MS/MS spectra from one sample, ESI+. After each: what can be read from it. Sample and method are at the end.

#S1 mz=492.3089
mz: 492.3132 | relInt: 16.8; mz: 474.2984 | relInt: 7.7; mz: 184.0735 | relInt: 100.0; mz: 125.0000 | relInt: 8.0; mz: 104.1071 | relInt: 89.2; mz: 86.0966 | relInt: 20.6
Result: Lipid: LPC 16:2 (C24H46NO7P, [M+H]+). tR 9.3 min.
Peak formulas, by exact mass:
  m/z 86.0966 C5H12N+
  m/z 104.1071 C5H14NO+
  m/z 125.0000 C2H6O4P+
  m/z 184.0735 C5H15NO4P+
  m/z 474.2984 C24H45NO6P+ (H2O lost)
  m/z 492.3132 C24H47NO7P+ precursor

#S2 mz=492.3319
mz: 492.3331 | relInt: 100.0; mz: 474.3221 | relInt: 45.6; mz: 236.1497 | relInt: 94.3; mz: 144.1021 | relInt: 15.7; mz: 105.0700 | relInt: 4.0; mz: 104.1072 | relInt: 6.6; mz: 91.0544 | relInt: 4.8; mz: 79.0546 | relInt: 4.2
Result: Lipid: LDGTS 18:5 (C28H45NO6, [M+H]+). tR 9.5 min.
Peak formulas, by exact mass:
  m/z 79.0546 C6H7+
  m/z 91.0544 C7H7+
  m/z 105.0700 C8H9+
  m/z 144.1021 C7H14NO2+
  m/z 236.1497 C10H22NO5+
  m/z 474.3221 C28H44NO5+ (H2O lost)
  m/z 492.3331 C28H46NO6+ precursor

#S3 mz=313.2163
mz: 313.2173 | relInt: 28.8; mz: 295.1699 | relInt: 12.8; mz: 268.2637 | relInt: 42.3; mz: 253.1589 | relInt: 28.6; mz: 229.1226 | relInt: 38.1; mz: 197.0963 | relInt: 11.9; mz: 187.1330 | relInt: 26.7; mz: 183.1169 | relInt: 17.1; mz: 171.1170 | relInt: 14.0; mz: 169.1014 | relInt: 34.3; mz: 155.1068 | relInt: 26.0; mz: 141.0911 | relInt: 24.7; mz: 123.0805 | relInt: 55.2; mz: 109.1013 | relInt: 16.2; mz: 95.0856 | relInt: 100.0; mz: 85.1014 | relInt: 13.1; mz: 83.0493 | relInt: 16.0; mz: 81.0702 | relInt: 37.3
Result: Composition C21H29O2+; not identified further. tR 9.4 min.
Peak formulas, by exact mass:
  m/z 81.0702 C6H9+
  m/z 83.0493 C5H7O+
  m/z 85.1014 C6H13+
  m/z 95.0856 C7H11+
  m/z 109.1013 C8H13+
  m/z 123.0805 C8H11O+
  m/z 141.0911 C8H13O2+
  m/z 155.1068 C9H15O2+
  m/z 169.1014 C13H13+
  m/z 171.1170 C13H15+
  m/z 183.1169 C14H15+
  m/z 197.0963 C14H13O+
  m/z 229.1226 C15H17O2+ (C6H12 lost)
  m/z 253.1589 C18H21O+ (C3H8O lost)
  m/z 313.2173 C21H29O2+ precursor

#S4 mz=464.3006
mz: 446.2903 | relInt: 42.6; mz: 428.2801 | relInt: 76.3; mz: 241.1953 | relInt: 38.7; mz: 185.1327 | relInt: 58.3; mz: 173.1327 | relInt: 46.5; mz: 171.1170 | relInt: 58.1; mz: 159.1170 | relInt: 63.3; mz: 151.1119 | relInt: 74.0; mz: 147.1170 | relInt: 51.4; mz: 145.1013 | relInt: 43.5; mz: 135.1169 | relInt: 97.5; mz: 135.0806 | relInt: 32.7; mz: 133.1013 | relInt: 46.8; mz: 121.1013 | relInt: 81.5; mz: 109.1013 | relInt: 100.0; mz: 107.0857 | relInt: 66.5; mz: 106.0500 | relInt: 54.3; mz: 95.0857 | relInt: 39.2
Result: Composition C26H42NO6+; not identified further. tR 9.2 min.
Peak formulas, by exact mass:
  m/z 95.0857 C7H11+
  m/z 106.0500 C3H8NO3+
  m/z 107.0857 C8H11+
  m/z 109.1013 C8H13+
  m/z 135.0806 C9H11O+
  m/z 135.1169 C10H15+
  m/z 147.1170 C11H15+
  m/z 151.1119 C10H15O+
  m/z 159.1170 C12H15+
  m/z 171.1170 C13H15+
  m/z 173.1327 C13H17+
  m/z 185.1327 C14H17+
  m/z 241.1953 C18H25+
  m/z 428.2801 C26H38NO4+ (2 H2O lost)
  m/z 446.2903 C26H40NO5+ (H2O lost)

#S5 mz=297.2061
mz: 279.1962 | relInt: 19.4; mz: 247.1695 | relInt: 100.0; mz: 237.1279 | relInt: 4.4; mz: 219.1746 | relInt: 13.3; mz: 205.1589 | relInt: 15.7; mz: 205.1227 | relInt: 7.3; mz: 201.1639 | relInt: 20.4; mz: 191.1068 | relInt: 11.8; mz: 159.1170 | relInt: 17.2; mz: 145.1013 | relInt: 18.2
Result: Composition C17H29O4+; not identified further. tR 9.1 min.
Peak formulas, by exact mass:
  m/z 159.1170 C12H15+
  m/z 201.1639 C15H21+ (C2H8O4 lost)
  m/z 205.1589 C14H21O+ (C3H8O3 lost)
  m/z 219.1746 C15H23O+ (C2H6O3 lost)
  m/z 247.1695 C16H23O2+ (CH6O2 lost)
  m/z 279.1962 C17H27O3+ (H2O lost)

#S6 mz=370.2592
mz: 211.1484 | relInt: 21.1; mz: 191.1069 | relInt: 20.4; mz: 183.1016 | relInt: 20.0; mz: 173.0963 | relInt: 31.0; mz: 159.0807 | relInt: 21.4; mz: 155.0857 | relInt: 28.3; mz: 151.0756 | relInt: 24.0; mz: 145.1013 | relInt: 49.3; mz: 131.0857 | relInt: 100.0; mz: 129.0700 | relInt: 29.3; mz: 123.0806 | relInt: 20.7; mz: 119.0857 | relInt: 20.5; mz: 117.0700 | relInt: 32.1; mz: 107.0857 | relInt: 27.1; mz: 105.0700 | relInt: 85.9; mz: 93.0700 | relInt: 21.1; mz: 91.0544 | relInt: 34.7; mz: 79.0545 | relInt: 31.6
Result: Level 3: related to the [M+NH4]+ ion of 2(3H)-Furanone, 5-[4-[1-(acetyloxy)-4-oxo-5-[(2Z)-2-penten-1-yl]-2-cyclopenten-1-yl]butyl]dihydro-, CCC=CCC1C(=O)C=CC1(CCCCC1CCC(=O)O1)OC(C)=O, with +H4 (+4.0313 Da). That gives C20H32O5 ([M+NH4]+). The scaffold is a hypothesis. tR 9.0 min.
Peak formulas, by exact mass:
  m/z 79.0545 C6H7+
  m/z 91.0544 C7H7+
  m/z 93.0700 C7H9+
  m/z 105.0700 C8H9+
  m/z 107.0857 C8H11+
  m/z 117.0700 C9H9+
  m/z 119.0857 C9H11+
  m/z 123.0806 C8H11O+
  m/z 129.0700 C10H9+
  m/z 131.0857 C10H11+
  m/z 155.0857 C12H11+
  m/z 159.0807 C11H11O+
  m/z 173.0963 C12H13O+

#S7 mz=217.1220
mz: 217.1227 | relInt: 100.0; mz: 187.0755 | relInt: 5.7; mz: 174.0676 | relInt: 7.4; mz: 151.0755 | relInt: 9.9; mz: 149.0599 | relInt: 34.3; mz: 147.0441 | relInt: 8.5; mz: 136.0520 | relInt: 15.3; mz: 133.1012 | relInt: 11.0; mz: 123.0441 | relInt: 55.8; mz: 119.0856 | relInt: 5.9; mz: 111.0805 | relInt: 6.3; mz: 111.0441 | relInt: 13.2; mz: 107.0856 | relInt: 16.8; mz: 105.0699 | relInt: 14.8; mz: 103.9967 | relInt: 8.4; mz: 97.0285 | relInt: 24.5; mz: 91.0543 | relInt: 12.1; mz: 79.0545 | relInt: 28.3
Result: Composition C14H17O2+; not identified further. tR 9.3 min.
Peak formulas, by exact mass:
  m/z 79.0545 C6H7+
  m/z 91.0543 C7H7+
  m/z 97.0285 C5H5O2+
  m/z 105.0699 C8H9+
  m/z 107.0856 C8H11+
  m/z 111.0441 C6H7O2+
  m/z 111.0805 C7H11O+
  m/z 119.0856 C9H11+ (C5H6O2 lost)
  m/z 123.0441 C7H7O2+ (C7H10 lost)
  m/z 136.0520 C8H8O2+•
  m/z 147.0441 C9H7O2+ (C5H10 lost)
  m/z 149.0599 C9H9O2+ (C5H8 lost)
  m/z 151.0755 C9H11O2+ (C5H6 lost)
  m/z 174.0676 C11H10O2+•
  m/z 187.0755 C12H11O2+ (C2H6 lost)
  m/z 217.1227 C14H17O2+ precursor

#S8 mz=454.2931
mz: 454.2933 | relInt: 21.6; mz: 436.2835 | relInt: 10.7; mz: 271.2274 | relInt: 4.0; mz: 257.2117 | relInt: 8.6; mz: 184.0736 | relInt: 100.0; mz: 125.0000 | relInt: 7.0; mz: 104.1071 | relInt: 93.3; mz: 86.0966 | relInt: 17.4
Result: [M+H]+ of LPC 13:0, C21H44NO7P (rule-based lipid annotation). tR 9.0 min.
Peak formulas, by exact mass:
  m/z 86.0966 C5H12N+
  m/z 104.1071 C5H14NO+
  m/z 125.0000 C2H6O4P+
  m/z 184.0736 C5H15NO4P+
  m/z 257.2117 C15H29O3+
  m/z 271.2274 C16H31O3+
  m/z 436.2835 C21H43NO6P+ (H2O lost)
  m/z 454.2933 C21H45NO7P+ precursor

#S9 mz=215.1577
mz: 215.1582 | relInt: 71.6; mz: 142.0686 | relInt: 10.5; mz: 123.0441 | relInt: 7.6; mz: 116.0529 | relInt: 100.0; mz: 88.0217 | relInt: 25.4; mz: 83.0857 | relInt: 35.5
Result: Likely formula C11H22N2S ([M+H]+, ion C11H23N2S+). tR 9.2 min.
Peak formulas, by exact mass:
  m/z 83.0857 C6H11+
  m/z 88.0217 C3H6NS+
  m/z 116.0529 C5H10NS+ (C6H13N lost)
  m/z 142.0686 C7H12NS+ (C4H11N lost)
  m/z 215.1582 C11H23N2S+ precursor

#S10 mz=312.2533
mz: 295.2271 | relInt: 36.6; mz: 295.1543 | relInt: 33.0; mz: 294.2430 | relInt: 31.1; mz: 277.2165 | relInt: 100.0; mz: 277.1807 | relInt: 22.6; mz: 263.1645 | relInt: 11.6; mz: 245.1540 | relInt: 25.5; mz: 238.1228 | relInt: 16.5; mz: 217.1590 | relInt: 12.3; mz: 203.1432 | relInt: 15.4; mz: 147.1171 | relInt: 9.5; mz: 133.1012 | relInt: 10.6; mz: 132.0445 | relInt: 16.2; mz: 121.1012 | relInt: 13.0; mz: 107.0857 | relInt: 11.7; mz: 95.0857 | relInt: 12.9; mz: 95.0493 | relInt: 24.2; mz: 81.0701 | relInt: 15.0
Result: Composition C18H34NO3+; not identified further. tR 9.1 min.
Peak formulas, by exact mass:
  m/z 81.0701 C6H9+
  m/z 95.0493 C6H7O+
  m/z 95.0857 C7H11+
  m/z 107.0857 C8H11+
  m/z 147.1171 C11H15+
  m/z 217.1590 C15H21O+ (C3H13NO2 lost)
  m/z 277.2165 C18H29O2+ (H2O + NH3 lost)
  m/z 294.2430 C18H32NO2+ (H2O lost)
  m/z 295.2271 C18H31O3+ (NH3 lost)

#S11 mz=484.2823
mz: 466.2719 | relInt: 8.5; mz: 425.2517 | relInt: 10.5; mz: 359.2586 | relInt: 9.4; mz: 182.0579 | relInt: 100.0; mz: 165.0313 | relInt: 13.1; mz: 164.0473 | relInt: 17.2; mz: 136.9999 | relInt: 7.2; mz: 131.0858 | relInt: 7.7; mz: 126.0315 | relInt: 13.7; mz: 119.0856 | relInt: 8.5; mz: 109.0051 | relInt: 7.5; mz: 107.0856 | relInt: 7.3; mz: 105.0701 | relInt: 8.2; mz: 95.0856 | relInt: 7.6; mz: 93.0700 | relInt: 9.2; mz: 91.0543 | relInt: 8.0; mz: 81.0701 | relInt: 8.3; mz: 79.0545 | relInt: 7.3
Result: Level 4: C25H42NO6P | [M+H]+. tR 9.5 min.
Peak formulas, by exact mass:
  m/z 79.0545 C6H7+
  m/z 81.0701 C6H9+
  m/z 91.0543 C7H7+
  m/z 93.0700 C7H9+
  m/z 95.0856 C7H11+
  m/z 105.0701 C8H9+
  m/z 107.0856 C8H11+
  m/z 109.0051 C2H6O3P+
  m/z 119.0856 C9H11+
  m/z 126.0315 C2H9NO3P+
  m/z 131.0858 C10H11+
  m/z 136.9999 C3H6O4P+
  m/z 164.0473 C5H11NO3P+
  m/z 165.0313 C5H10O4P+
  m/z 182.0579 C5H13NO4P+
  m/z 359.2586 C23H35O3+
  m/z 466.2719 C25H41NO5P+ (H2O lost)

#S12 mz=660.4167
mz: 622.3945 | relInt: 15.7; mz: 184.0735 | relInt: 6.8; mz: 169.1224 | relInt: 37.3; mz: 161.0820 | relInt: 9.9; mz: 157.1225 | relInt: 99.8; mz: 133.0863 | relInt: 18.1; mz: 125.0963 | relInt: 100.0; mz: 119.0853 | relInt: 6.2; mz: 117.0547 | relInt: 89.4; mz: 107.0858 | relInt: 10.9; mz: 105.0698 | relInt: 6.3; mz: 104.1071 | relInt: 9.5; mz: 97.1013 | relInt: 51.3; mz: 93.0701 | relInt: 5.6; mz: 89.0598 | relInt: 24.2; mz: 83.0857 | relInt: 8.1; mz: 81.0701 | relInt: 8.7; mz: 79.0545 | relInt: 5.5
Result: Likely formula C30H58O14 ([M+NH4]+, ion C30H62NO14+). tR 9.0 min.
Peak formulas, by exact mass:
  m/z 79.0545 C6H7+
  m/z 81.0701 C6H9+
  m/z 83.0857 C6H11+
  m/z 89.0598 C4H9O2+
  m/z 93.0701 C7H9+
  m/z 97.1013 C7H13+
  m/z 105.0698 C8H9+
  m/z 107.0858 C8H11+
  m/z 117.0547 C5H9O3+
  m/z 119.0853 C9H11+
  m/z 125.0963 C8H13O+
  m/z 157.1225 C9H17O2+
  m/z 169.1224 C10H17O2+

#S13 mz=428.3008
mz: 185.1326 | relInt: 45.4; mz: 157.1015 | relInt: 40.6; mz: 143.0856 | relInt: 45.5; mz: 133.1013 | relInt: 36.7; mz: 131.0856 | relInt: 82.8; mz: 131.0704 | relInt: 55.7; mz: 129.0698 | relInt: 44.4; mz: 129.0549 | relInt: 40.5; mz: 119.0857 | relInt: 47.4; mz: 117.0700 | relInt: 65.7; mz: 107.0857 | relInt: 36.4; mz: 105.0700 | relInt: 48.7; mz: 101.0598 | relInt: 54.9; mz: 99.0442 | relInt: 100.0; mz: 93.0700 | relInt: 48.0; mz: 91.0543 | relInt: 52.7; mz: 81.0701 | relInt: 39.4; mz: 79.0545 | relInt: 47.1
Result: Composition C23H42NO6+; not identified further. tR 9.6 min.
Peak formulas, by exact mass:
  m/z 79.0545 C6H7+
  m/z 81.0701 C6H9+
  m/z 91.0543 C7H7+
  m/z 93.0700 C7H9+
  m/z 99.0442 C5H7O2+
  m/z 101.0598 C5H9O2+
  m/z 105.0700 C8H9+
  m/z 107.0857 C8H11+
  m/z 117.0700 C9H9+
  m/z 119.0857 C9H11+
  m/z 129.0549 C6H9O3+
  m/z 129.0698 C10H9+
  m/z 131.0704 C6H11O3+
  m/z 131.0856 C10H11+
  m/z 143.0856 C11H11+
  m/z 157.1015 C12H13+
  m/z 185.1326 C14H17+

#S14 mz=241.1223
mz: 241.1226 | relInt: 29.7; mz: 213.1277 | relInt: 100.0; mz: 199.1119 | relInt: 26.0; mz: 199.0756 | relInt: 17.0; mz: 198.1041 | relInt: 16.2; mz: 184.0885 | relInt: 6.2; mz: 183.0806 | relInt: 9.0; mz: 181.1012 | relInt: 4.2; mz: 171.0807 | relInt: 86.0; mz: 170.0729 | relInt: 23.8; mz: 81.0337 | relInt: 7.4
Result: Composition C16H17O2+; not identified further. tR 9.5 min.
Peak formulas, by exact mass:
  m/z 81.0337 C5H5O+
  m/z 170.0729 C12H10O+•
  m/z 171.0807 C12H11O+ (C4H6O lost)
  m/z 181.1012 C14H13+ (C2H4O2 lost)
  m/z 183.0806 C13H11O+ (C3H6O lost)
  m/z 198.1041 C14H14O+•
  m/z 199.0756 C13H11O2+ (C3H6 lost)
  m/z 199.1119 C14H15O+ (C2H2O lost)
  m/z 213.1277 C15H17O+ (CO lost)
  m/z 241.1226 C16H17O2+ precursor

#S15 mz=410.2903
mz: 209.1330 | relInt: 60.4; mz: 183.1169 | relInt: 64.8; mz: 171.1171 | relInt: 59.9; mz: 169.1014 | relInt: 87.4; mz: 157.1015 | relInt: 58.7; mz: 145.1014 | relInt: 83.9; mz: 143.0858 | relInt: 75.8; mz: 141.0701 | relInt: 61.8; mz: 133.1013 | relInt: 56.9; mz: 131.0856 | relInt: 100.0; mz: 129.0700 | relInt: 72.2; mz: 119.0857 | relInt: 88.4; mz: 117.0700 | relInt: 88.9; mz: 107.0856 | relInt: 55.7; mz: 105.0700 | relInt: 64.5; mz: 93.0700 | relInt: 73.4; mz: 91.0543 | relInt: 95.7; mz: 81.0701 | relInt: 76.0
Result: Composition C23H40NO5+; not identified further. tR 9.4 min.
Peak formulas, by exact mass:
  m/z 81.0701 C6H9+
  m/z 91.0543 C7H7+
  m/z 93.0700 C7H9+
  m/z 105.0700 C8H9+
  m/z 107.0856 C8H11+
  m/z 117.0700 C9H9+
  m/z 119.0857 C9H11+
  m/z 129.0700 C10H9+
  m/z 131.0856 C10H11+
  m/z 141.0701 C11H9+
  m/z 143.0858 C11H11+
  m/z 157.1015 C12H13+
  m/z 169.1014 C13H13+
  m/z 171.1171 C13H15+
  m/z 183.1169 C14H15+
  m/z 209.1330 C16H17+

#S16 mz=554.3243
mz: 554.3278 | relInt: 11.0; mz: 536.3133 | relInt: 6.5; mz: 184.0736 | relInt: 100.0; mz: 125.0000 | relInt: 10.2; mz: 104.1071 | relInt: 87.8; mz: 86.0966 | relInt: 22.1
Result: Lipid: LPC 21:6 (C29H48NO7P, [M+H]+). tR 9.7 min.
Peak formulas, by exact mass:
  m/z 86.0966 C5H12N+
  m/z 104.1071 C5H14NO+
  m/z 125.0000 C2H6O4P+
  m/z 184.0736 C5H15NO4P+
  m/z 536.3133 C29H47NO6P+ (H2O lost)
  m/z 554.3278 C29H49NO7P+ precursor

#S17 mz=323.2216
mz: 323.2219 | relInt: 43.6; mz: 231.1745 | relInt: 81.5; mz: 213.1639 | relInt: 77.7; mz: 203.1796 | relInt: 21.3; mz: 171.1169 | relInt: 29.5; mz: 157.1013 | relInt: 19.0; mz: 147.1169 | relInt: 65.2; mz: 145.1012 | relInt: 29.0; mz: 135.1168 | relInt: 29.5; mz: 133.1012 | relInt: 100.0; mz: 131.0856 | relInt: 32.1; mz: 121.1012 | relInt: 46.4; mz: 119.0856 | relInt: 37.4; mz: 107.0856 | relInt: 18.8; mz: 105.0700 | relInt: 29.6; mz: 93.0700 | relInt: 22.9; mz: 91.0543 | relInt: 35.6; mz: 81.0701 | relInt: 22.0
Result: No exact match. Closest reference: Dihydrotestosterone, CC12CCC3C(CCC4CC(=O)CCC43C)C1CCC2O ([M+H]+ 291.2319), shifted by +31.9898 (+O2). Formula C19H30O4, [M+H]+. The scaffold is a hypothesis. tR 9.1 min.
Peak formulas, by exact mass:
  m/z 81.0701 C6H9+
  m/z 91.0543 C7H7+
  m/z 93.0700 C7H9+
  m/z 105.0700 C8H9+
  m/z 107.0856 C8H11+
  m/z 119.0856 C9H11+
  m/z 131.0856 C10H11+
  m/z 135.1168 C10H15+
  m/z 147.1169 C11H15+
  m/z 157.1013 C12H13+
  m/z 171.1169 C13H15+
  m/z 203.1796 C15H23+
  m/z 213.1639 C16H21+
  m/z 323.2219 C19H31O4+ precursor

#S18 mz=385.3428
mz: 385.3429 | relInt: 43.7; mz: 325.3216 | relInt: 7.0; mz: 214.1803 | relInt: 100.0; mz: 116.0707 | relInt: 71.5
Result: Likely formula C22H44N2O3 ([M+H]+, ion C22H45N2O3+). Likely class: Organonitrogen compounds. tR 9.0 min.
Peak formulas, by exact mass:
  m/z 116.0707 C5H10NO2+
  m/z 214.1803 C12H24NO2+
  m/z 325.3216 C20H41N2O+ (C2H4O2 lost)
  m/z 385.3429 C22H45N2O3+ precursor

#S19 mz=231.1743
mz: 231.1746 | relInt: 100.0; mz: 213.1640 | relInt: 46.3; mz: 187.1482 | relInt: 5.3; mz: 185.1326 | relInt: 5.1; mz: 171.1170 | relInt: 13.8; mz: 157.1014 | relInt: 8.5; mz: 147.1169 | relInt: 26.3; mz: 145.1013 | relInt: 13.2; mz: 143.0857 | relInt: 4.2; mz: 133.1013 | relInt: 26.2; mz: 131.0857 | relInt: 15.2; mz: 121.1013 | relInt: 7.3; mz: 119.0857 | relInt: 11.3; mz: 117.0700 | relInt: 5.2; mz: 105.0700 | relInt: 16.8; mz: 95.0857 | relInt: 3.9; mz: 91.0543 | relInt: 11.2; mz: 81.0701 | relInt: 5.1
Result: Composition C16H23O+; not identified further. tR 9.1 min.
Peak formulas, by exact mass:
  m/z 81.0701 C6H9+
  m/z 91.0543 C7H7+
  m/z 95.0857 C7H11+
  m/z 105.0700 C8H9+
  m/z 117.0700 C9H9+
  m/z 119.0857 C9H11+
  m/z 131.0857 C10H11+
  m/z 143.0857 C11H11+ (C5H12O lost)
  m/z 147.1169 C11H15+ (C5H8O lost)
  m/z 157.1014 C12H13+ (C4H10O lost)
  m/z 171.1170 C13H15+ (C3H8O lost)
  m/z 185.1326 C14H17+ (C2H6O lost)
  m/z 187.1482 C14H19+ (C2H4O lost)
  m/z 213.1640 C16H21+ (H2O lost)
  m/z 231.1746 C16H23O+ precursor

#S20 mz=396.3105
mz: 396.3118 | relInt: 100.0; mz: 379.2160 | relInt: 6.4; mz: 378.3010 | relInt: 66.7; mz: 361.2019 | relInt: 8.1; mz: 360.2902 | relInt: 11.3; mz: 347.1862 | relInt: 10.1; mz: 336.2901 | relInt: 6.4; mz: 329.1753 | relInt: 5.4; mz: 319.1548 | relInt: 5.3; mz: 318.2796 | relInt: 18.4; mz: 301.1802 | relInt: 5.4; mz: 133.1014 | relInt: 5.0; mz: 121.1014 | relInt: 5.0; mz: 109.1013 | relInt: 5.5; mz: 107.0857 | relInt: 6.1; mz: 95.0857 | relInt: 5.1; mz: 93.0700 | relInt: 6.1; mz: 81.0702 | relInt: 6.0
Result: Composition C23H42NO4+; not identified further. tR 9.2 min.
Peak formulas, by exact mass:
  m/z 81.0702 C6H9+
  m/z 93.0700 C7H9+
  m/z 95.0857 C7H11+
  m/z 107.0857 C8H11+
  m/z 109.1013 C8H13+
  m/z 318.2796 C21H36NO+ (C2H6O3 lost)
  m/z 336.2901 C21H38NO2+ (C2H4O2 lost)
  m/z 360.2902 C23H38NO2+ (2 H2O lost)
  m/z 378.3010 C23H40NO3+ (H2O lost)
  m/z 396.3118 C23H42NO4+ precursor

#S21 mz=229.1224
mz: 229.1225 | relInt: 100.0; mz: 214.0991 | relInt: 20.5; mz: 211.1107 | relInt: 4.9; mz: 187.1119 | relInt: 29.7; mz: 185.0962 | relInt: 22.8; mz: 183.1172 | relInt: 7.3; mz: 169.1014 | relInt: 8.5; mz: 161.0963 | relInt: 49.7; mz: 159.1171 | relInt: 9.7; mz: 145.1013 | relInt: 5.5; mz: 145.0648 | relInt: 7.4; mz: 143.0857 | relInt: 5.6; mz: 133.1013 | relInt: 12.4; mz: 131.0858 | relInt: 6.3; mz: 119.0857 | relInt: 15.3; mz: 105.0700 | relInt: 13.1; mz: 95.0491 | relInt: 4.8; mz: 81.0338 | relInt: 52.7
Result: Composition C15H17O2+; not identified further. tR 9.5 min.
Peak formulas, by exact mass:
  m/z 81.0338 C5H5O+
  m/z 95.0491 C6H7O+
  m/z 105.0700 C8H9+
  m/z 119.0857 C9H11+
  m/z 131.0858 C10H11+ (C5H6O2 lost)
  m/z 143.0857 C11H11+ (C4H6O2 lost)
  m/z 145.0648 C10H9O+ (C5H8O lost)
  m/z 159.1171 C12H15+ (C3H2O2 lost)
  m/z 161.0963 C11H13O+ (C4H4O lost)
  m/z 169.1014 C13H13+ (C2H4O2 lost)
  m/z 183.1172 C14H15+ (CH2O2 lost)
  m/z 185.0962 C13H13O+ (C2H4O lost)
  m/z 187.1119 C13H15O+ (C2H2O lost)
  m/z 214.0991 C14H14O2+•
  m/z 229.1225 C15H17O2+ precursor

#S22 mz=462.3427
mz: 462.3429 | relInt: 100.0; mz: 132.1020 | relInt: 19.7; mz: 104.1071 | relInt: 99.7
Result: Composition C24H48NO7+; not identified further. tR 9.5 min.
Peak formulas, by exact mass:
  m/z 104.1071 C5H14NO+
  m/z 132.1020 C6H14NO2+
  m/z 462.3429 C24H48NO7+ precursor

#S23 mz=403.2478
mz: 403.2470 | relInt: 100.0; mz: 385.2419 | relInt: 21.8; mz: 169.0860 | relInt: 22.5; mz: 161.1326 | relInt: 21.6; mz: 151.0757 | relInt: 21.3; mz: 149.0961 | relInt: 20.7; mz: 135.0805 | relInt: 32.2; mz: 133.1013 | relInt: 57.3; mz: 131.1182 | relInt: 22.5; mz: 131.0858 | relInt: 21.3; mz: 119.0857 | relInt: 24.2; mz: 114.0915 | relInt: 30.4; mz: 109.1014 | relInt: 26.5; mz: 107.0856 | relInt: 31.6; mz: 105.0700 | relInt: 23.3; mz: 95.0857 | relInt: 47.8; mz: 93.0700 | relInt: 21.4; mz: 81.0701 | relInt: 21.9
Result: Composition C24H35O5+; not identified further. tR 9.4 min.
Peak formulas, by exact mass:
  m/z 81.0701 C6H9+
  m/z 93.0700 C7H9+
  m/z 95.0857 C7H11+
  m/z 105.0700 C8H9+
  m/z 107.0856 C8H11+
  m/z 109.1014 C8H13+
  m/z 119.0857 C9H11+
  m/z 131.0858 C10H11+
  m/z 135.0805 C9H11O+
  m/z 149.0961 C10H13O+
  m/z 151.0757 C9H11O2+
  m/z 161.1326 C12H17+
  m/z 169.0860 C9H13O3+
  m/z 403.2470 C24H35O5+ precursor

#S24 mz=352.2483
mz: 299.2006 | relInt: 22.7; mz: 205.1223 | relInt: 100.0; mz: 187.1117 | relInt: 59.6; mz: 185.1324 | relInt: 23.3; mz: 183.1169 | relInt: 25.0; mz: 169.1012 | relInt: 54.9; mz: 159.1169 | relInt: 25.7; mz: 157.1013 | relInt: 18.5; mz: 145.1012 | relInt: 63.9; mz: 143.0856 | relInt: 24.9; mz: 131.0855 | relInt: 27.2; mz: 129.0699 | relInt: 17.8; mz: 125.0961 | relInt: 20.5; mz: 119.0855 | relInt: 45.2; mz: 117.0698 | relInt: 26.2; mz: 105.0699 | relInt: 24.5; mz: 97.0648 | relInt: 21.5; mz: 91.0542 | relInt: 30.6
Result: Likely formula C20H30O4 ([M+NH4]+, ion C20H34NO4+). tR 9.1 min.
Peak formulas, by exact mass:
  m/z 91.0542 C7H7+
  m/z 97.0648 C6H9O+
  m/z 105.0699 C8H9+
  m/z 117.0698 C9H9+
  m/z 119.0855 C9H11+
  m/z 125.0961 C8H13O+
  m/z 129.0699 C10H9+
  m/z 131.0855 C10H11+
  m/z 143.0856 C11H11+
  m/z 157.1013 C12H13+
  m/z 159.1169 C12H15+
  m/z 169.1012 C13H13+
  m/z 183.1169 C14H15+
  m/z 185.1324 C14H17+
  m/z 187.1117 C13H15O+
  m/z 205.1223 C13H17O2+
  m/z 299.2006 C20H27O2+ (2 H2O + NH3 lost)

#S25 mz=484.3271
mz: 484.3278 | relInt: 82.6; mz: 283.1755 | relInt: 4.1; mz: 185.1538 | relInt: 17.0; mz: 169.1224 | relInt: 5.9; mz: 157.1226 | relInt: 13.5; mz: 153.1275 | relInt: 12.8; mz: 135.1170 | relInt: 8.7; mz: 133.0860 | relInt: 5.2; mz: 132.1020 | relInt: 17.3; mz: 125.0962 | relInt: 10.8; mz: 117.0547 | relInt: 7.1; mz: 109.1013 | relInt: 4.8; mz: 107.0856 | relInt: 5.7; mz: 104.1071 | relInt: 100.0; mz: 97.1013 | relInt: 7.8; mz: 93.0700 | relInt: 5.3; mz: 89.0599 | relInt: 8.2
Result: Ion formula probably C26H46NO7+. tR 9.1 min.
Peak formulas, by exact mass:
  m/z 93.0700 C7H9+
  m/z 97.1013 C7H13+
  m/z 104.1071 C5H14NO+
  m/z 107.0856 C8H11+
  m/z 109.1013 C8H13+
  m/z 117.0547 C5H9O3+
  m/z 125.0962 C8H13O+
  m/z 132.1020 C6H14NO2+
  m/z 135.1170 C10H15+
  m/z 153.1275 C10H17O+
  m/z 157.1226 C9H17O2+
  m/z 169.1224 C10H17O2+
  m/z 185.1538 C11H21O2+
  m/z 283.1755 C12H27O7+
  m/z 484.3278 C26H46NO7+ precursor

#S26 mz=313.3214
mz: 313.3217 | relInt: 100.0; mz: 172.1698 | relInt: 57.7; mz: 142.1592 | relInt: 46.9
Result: Likely formula C19H40N2O ([M+H]+, ion C19H41N2O+). Likely class: Carboxylic acids and derivatives. tR 9.1 min.
Structure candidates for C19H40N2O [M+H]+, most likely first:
  CCCCCCCCNCCC(=O)NCCCCCCCC (in silico): 0.10
  other: 0.90
Peak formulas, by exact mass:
  m/z 142.1592 C9H20N+
  m/z 172.1698 C10H22NO+
  m/z 313.3217 C19H41N2O+ precursor

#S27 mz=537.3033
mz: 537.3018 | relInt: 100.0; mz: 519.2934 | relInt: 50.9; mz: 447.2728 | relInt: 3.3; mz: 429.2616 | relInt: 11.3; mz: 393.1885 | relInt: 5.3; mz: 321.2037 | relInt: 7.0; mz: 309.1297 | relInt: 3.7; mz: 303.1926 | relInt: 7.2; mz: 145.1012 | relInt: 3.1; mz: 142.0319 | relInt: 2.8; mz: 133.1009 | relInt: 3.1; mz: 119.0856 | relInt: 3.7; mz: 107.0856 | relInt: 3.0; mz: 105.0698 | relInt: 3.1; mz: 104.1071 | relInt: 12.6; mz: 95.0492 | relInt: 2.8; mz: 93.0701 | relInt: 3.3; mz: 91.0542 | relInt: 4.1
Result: Likely formula C27H46O9 ([M+Na]+, ion C27H46NaO9+). tR 9.5 min.
Peak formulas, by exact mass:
  m/z 91.0542 C7H7+
  m/z 93.0701 C7H9+
  m/z 95.0492 C6H7O+
  m/z 105.0698 C8H9+
  m/z 107.0856 C8H11+
  m/z 119.0856 C9H11+
  m/z 303.1926 C17H28NaO3+
  m/z 321.2037 C17H30NaO4+
  m/z 393.1885 C19H30NaO7+
  m/z 429.2616 C24H38NaO5+
  m/z 447.2728 C24H40NaO6+ (C3H6O3 lost)
  m/z 519.2934 C27H44NaO8+ (H2O lost)
  m/z 537.3018 C27H46NaO9+ precursor

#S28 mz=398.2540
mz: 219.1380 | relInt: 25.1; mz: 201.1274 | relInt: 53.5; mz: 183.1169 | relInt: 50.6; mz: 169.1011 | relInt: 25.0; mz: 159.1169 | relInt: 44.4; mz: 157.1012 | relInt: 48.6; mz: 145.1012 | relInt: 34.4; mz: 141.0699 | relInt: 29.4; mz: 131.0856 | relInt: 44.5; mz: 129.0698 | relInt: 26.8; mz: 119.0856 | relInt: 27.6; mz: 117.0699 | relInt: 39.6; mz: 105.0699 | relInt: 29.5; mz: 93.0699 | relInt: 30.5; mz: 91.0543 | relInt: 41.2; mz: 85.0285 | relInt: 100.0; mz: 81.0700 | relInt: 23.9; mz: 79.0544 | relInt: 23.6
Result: Composition C21H36NO6+; not identified further. tR 9.7 min.
Peak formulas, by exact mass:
  m/z 79.0544 C6H7+
  m/z 81.0700 C6H9+
  m/z 85.0285 C4H5O2+
  m/z 91.0543 C7H7+
  m/z 93.0699 C7H9+
  m/z 105.0699 C8H9+
  m/z 117.0699 C9H9+
  m/z 119.0856 C9H11+
  m/z 129.0698 C10H9+
  m/z 131.0856 C10H11+
  m/z 141.0699 C11H9+
  m/z 157.1012 C12H13+
  m/z 159.1169 C12H15+
  m/z 169.1011 C13H13+
  m/z 183.1169 C14H15+
  m/z 201.1274 C14H17O+
  m/z 219.1380 C14H19O2+

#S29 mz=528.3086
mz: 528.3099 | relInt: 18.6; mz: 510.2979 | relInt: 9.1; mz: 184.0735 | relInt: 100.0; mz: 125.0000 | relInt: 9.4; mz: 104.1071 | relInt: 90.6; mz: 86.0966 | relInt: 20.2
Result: LPC 19:5, C27H46NO7P, [M+H]+; lysophosphatidylcholine by its class-specific fragments. tR 9.4 min.
Peak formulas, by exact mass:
  m/z 86.0966 C5H12N+
  m/z 104.1071 C5H14NO+
  m/z 125.0000 C2H6O4P+
  m/z 184.0735 C5H15NO4P+
  m/z 510.2979 C27H45NO6P+ (H2O lost)
  m/z 528.3099 C27H47NO7P+ precursor

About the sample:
Source given for the study: Ocean Environmental Samples
Acquired on: Q Exactive
Run details: method: Q Exactive
Title: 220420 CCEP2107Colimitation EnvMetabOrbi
Tags: Ocean
Repository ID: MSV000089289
